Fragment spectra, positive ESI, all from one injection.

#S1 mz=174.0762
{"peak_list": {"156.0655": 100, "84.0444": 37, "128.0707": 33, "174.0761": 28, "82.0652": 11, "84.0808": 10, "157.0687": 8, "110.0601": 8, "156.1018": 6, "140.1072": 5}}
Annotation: C7H12NO4+; most likely C7H11NO4 as [M+H]+. No structure assigned. Observed at 19 s.

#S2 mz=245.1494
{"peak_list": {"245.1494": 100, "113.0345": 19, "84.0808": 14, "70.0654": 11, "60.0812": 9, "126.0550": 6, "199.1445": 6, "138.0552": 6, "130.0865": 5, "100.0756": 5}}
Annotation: The ion is C11H21N2O4+. Observed at 20 s.

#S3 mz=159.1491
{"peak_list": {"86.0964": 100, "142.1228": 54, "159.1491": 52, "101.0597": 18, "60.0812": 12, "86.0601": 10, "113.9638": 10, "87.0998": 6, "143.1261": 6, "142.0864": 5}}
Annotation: Neutral losses: H3N (ammonia) to 142.1228. C8H18N2O, seen as [M+H]+. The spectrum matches C3:0 Cadaverine, CCC(=O)NCCCCCN (MSI level 2). Observed at 20 s.

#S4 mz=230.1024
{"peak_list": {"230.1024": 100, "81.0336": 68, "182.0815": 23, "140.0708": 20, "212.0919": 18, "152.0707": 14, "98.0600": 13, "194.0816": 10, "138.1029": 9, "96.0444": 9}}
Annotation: The ion is C10H16NO5+. Observed at 22 s.

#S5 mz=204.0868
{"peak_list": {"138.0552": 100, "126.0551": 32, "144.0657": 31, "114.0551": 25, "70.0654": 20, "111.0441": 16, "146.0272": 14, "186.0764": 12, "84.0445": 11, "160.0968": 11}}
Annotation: Fragment formulas: 138.0552 C7H8NO2+, 126.0551 C6H8NO2+. The ion is C8H14NO5+. Likely class: Organooxygen compounds. May be an in-source fragment. Observed at 22 s.

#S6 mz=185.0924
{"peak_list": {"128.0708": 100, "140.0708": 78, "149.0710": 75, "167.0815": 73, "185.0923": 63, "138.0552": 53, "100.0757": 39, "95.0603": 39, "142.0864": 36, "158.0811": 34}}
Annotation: The ion is C8H13N2O3+. Observed at 22 s.

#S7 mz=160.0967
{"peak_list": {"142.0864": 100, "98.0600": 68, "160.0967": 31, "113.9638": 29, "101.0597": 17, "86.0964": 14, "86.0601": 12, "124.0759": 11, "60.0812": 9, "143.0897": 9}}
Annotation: Fragments: 142.0864 C7H12NO2+, 101.0597 C5H9O2+, 98.0600 C5H8NO+. C7H14NO3+; most likely C7H13NO3 as [M+H]+. No structure assigned. Likely class: Pyrrolidines. Observed at 22 s.
Chance of each structure for C7H13NO3 [M+H]+: 1-(2,3-dihydroxypropyl)pyrrolidin-2-one, O=C1CCCN1CC(O)CO (in silico): 19%; none of these: 81%

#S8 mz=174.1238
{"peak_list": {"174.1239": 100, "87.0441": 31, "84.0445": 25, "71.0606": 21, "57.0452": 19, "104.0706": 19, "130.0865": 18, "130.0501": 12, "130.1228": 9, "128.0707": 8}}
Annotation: Peaks explained: 130.0865 C6H12NO2+, 104.0706 C4H10NO2+, 87.0441 C4H7O2+, 84.0445 C4H6NO+, 71.0606 C3H7N2+, 57.0452 C2H5N2+. C7H16N3O2+; most likely C7H15N3O2 as [M+H]+. No structure assigned. Observed at 23 s.
Chance of each structure for C7H15N3O2 [M+H]+: CN=C(NC)NCCCC(=O)O (in silico): 22%; none of these: 78%

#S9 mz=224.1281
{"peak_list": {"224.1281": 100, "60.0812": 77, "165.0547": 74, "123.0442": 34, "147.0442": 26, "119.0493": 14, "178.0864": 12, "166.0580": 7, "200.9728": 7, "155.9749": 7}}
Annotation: The ion is C12H18NO3+. Likely class: Carboxylic acids and derivatives. Observed at 23 s.

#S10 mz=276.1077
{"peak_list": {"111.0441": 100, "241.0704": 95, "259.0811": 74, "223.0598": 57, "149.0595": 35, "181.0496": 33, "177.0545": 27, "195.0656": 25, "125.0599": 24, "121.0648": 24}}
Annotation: Assigned ions: 259.0811 C11H15O7+, 241.0704 C11H13O6+, 111.0441 C6H7O2+. The ion is C11H18NO7+. Observed at 24 s.

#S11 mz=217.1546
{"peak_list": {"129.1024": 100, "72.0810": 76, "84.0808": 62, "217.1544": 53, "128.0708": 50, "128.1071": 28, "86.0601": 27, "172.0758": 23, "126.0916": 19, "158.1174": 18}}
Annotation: Fragment formulas: 129.1024 C6H13N2O+, 128.0708 C6H10NO2+, 84.0808 C5H10N+, 72.0810 C4H10N+. C10H21N2O3+; most likely C10H20N2O3 as [M+H]+. No structure assigned. Observed at 27 s.

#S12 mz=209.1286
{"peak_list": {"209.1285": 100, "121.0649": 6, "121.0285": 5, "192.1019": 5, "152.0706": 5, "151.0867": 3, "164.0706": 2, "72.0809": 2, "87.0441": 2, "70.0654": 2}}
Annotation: Ion formula probably C11H17N2O2+. Observed at 27 s.

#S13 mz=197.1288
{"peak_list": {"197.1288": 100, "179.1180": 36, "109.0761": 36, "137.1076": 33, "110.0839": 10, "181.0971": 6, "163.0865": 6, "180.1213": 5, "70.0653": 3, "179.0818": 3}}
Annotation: The ion is C10H17N2O2+. Observed at 27 s.

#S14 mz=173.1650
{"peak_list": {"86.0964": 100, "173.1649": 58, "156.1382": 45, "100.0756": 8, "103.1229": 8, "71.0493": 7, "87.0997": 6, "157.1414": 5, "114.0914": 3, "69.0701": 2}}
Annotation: C9H21N2O+; most likely C9H20N2O as [M+H]+. No structure assigned. Likely class: Carboximidic acids and derivatives. Observed at 28 s.
Chance of each structure for C9H20N2O [M+H]+: N-(5-aminopentyl)butanamide, CCCC(=O)NCCCCCN (in silico): 11%; N-(5-aminopentyl)-2-methylpropanamide, CC(C)C(=O)NCCCCCN: 5%; none of these: 84%

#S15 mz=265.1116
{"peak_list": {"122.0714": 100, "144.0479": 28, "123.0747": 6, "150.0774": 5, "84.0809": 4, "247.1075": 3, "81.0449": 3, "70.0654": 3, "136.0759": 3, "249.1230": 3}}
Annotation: Main product ions: 144.0479 C6H10NOS+, 122.0714 C6H8N3+. The ion is C12H17N4OS+. Observed at 29 s.

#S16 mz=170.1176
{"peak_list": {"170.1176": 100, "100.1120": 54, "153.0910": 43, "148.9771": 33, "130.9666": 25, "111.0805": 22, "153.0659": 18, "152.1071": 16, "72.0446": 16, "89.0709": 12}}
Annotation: Main product ions: 153.0910 C9H13O2+, 152.1071 C9H14NO+, 111.0805 C7H11O+, 100.1120 C6H14N+. The ion is C9H16NO2+. Observed at 30 s.

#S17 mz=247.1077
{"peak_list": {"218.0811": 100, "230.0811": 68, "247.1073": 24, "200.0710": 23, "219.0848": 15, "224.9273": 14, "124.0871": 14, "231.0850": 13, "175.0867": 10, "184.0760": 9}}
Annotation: Fragment formulas: 230.0811 C13H12NO3+, 218.0811 C12H12NO3+, 200.0710 C12H10NO2+, 184.0760 C12H10NO+, 175.0867 C10H11N2O+. C13H15N2O3+; most likely C13H14N2O3 as [M+H]+. No structure assigned. Observed at 30 s.
Chance of each structure for C13H14N2O3 [M+H]+: CC1(C(=O)O)NCCc2c1[nH]c1ccc(O)cc21: 41%; O=C(O)CC1NCCc2c1[nH]c1ccc(O)cc21 (in silico): 3%; none of these: 56%

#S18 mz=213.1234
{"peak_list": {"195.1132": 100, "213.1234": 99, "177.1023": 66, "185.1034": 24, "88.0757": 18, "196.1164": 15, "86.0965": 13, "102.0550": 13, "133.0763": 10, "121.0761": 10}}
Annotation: C10H17N2O3+; most likely C10H16N2O3 as [M+H]+. No structure assigned. Observed at 32 s.
Chance of each structure for C10H16N2O3 [M+H]+: OCCc1cnc(CCO)c(CCO)n1 (in silico): 16%; none of these: 84%

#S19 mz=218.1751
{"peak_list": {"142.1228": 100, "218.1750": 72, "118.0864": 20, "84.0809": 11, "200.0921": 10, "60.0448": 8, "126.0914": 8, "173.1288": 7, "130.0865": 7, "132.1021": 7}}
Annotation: The ion is C11H24NO3+. Observed at 33 s.

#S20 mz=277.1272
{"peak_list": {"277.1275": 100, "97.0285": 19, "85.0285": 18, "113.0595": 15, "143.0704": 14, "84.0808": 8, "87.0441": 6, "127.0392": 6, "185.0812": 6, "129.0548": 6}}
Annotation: The ion is C11H18N4NaO3+. This ion alone may not settle the call. Observed at 33 s.

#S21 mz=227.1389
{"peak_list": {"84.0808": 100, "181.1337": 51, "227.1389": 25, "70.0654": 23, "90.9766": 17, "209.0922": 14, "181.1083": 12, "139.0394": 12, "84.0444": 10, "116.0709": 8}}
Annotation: C11H19N2O3+; most likely C11H18N2O3 as [M+H]+. No structure assigned. Likely class: Carboxylic acids and derivatives. Observed at 33 s.

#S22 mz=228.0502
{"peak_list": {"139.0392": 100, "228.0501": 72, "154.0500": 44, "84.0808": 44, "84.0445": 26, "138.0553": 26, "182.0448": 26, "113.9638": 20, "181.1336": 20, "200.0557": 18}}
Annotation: C9H10NO6+; most likely C9H9NO6 as [M+H]+. No structure assigned. Observed at 35 s.

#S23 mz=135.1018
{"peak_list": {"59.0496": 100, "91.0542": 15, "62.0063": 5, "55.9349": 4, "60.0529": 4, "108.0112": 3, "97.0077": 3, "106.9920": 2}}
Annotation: C6H15O3+; most likely C6H14O3 as [M+H]+. No structure assigned. Likely class: Organooxygen compounds. Observed at 36 s.
Chance of each structure for C6H14O3 [M+H]+: Diglyme, COCCOCCOC: 44%; poly(propylene glycol) macromolecule, CC(O)COC(C)CO: 4%; none of these: 52%

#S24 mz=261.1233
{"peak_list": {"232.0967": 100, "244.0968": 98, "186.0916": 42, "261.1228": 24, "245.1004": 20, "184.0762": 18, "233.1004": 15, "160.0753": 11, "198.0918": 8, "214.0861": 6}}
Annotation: Level 3: related to the [M+NH4]+ ion of Piperine, O=C(C=CC=Cc1ccc2c(c1)OCO2)N1CCCCC1, with -C3H6 (-42.0470 Da). Likely C14H13NO3, observed as [M+NH4]+. Treat the relationship as a lead only. Observed at 36 s.

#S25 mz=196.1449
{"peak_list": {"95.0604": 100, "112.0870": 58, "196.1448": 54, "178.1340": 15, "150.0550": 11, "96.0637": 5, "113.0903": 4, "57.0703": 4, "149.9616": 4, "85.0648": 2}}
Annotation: C10H18N3O+; most likely C10H17N3O as [M+H]+. No structure assigned. Observed at 38 s.

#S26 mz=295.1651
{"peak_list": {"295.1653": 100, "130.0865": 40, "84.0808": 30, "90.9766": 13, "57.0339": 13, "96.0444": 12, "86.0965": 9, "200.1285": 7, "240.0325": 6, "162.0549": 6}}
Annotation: Assigned ions: 130.0865 C6H12NO2+, 96.0444 C5H6NO+, 84.0808 C5H10N+, 57.0339 C3H5O+. The ion is C15H23N2O4+. Likely class: Carboxylic acids and derivatives. Observed at 38 s.

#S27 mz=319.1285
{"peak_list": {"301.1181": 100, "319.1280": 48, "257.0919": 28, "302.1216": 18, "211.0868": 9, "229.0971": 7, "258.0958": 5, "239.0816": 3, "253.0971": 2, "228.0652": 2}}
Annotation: Ion formula probably C16H19N2O5+. Observed at 39 s.
Chance of each structure for C16H18N2O5 [M+H]+: OCc1cc2c([nH]c3ccccc32)c(C(O)C(O)C(O)CO)n1: 9%; 1-(1H-perimidin-2-yl)pentane-1,2,3,4,5-pentol, OCC(O)C(O)C(O)C(O)C1=Nc2cccc3cccc(c23)N1: 5%; none of these: 86%

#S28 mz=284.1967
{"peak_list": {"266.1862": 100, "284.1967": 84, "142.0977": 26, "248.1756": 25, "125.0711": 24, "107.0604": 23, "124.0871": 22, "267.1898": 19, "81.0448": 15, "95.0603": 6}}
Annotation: C14H26N3O3+; most likely C14H25N3O3 as [M+H]+. No structure assigned. Observed at 40 s.
Chance of each structure for C14H25N3O3 [M+H]+: CCCCCC(O)CC(=O)NC(CO)Cc1cnc[nH]1 (in silico): 7%; CCC(O)CCCCC(=O)NC(CO)Cc1cnc[nH]1 (in silico): 3%; O=C(CCCCCCCO)NC(CO)Cc1cnc[nH]1 (in silico): 3%; none of these: 87%

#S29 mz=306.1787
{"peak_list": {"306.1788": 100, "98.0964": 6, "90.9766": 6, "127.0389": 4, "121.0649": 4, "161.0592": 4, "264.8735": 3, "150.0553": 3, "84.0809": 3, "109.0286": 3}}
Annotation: C14H25N3NaO3+; most likely C14H25N3O3 as [M+Na]+. No structure assigned. This ion alone may not settle the call. Observed at 42 s.

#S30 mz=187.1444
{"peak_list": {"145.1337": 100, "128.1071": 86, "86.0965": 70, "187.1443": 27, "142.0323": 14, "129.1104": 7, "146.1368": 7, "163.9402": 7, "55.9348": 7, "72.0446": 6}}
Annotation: Level 2: N-(5-acetamidopentyl)acetamide | C9H18N2O2 | [M+H]+ | CC(=O)NCCCCCNC(C)=O. Class: Organic acids and derivatives / Carboxylic acids and derivatives. Observed at 44 s.

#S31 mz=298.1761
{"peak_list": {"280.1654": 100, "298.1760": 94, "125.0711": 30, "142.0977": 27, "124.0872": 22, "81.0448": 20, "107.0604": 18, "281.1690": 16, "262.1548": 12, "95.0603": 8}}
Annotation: C14H24N3O4+; most likely C14H23N3O4 as [M+H]+. No structure assigned. Likely class: Fatty Acyls. Observed at 45 s.
Chance of each structure for C14H23N3O4 [M+H]+: O=C(O)CCCCCCC(=O)NC(CO)Cc1cnc[nH]1 (in silico): 20%; none of these: 80%

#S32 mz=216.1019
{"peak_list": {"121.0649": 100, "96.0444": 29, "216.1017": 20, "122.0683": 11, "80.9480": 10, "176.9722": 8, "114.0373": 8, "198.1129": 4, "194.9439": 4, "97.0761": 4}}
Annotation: Assigned ions: 121.0649 C8H9O+, 96.0444 C5H6NO+. The ion is C13H14NO2+. Observed at 46 s.

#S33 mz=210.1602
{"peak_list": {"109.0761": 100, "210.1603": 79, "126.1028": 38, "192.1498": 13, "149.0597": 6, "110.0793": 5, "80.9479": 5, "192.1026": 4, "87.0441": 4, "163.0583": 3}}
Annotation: C11H20N3O+; most likely C11H19N3O as [M+H]+. No structure assigned. Likely class: Fatty Acyls. Observed at 46 s.

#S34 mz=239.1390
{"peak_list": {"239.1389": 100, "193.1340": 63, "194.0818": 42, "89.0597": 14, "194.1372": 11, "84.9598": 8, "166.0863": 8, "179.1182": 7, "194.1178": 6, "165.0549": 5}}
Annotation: The ion is C12H19N2O3+. Observed at 49 s.

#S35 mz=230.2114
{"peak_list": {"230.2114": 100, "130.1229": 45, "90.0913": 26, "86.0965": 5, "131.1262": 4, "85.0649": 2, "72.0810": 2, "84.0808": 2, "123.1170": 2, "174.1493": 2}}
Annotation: Main product ions: 130.1229 C7H16NO+, 90.0913 C4H12NO+, 86.0965 C5H12N+. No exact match. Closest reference: 4-Hydroxy-1-(2-hydroxyethyl)-2,2,6,6-tetramethylpiperidine, CC1(C)CC(O)CC(C)(C)N1CCO ([M+H]+ 202.1802), shifted by +28.0313 (+C2H4). Formula C13H27NO2, [M+H]+. Treat the relationship as a lead only. Observed at 51 s.

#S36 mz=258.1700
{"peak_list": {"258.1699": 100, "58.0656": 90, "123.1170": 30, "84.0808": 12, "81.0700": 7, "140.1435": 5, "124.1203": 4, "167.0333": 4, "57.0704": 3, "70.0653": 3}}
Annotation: C13H24NO4+; most likely C13H23NO4 as [M+H]+. No structure assigned. Observed at 51 s.
Chance of each structure for C13H23NO4 [M+H]+: 4-oxo-4-(2,2,6,6-tetramethylpiperidin-4-yl)oxybutanoic acid, CC1(C)CC(OC(=O)CCC(=O)O)CC(C)(C)N1: 39%; COC(=O)CC(=O)OC1CC(C)(C)NC(C)(C)C1: 7%; none of these: 54%

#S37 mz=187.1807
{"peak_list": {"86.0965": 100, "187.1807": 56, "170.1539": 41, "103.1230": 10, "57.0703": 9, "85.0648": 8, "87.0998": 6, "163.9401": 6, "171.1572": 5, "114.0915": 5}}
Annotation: Fragment formulas: 170.1539 C10H20NO+, 103.1230 C5H15N2+, 86.0965 C5H12N+. C10H23N2O+; most likely C10H22N2O as [M+H]+. No structure assigned. Observed at 55 s.
Chance of each structure for C10H22N2O [M+H]+: C5:0 Cadaverine, CCCCC(=O)NCCCCCN (in silico): 6%; N-(5-aminopentyl)-3-methylbutanamide, CC(C)CC(=O)NCCCCCN (in silico): 5%; none of these: 89%

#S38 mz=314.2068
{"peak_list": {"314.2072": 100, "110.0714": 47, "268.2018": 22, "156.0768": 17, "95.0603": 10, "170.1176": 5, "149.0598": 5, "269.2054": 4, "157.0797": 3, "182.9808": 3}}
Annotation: Peaks explained: 268.2018 C14H26N3O2+, 110.0714 C5H8N3+. The ion is C15H28N3O4+. Observed at 62 s.

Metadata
Organism or sample type: Homo sapiens
Mass spectrometer: Q Exactive
Sample metadata: method: positive mode, Q Exactive; material: stool; clinical group: schizophrenia
Dataset: Schizophrenia and aging study
Repository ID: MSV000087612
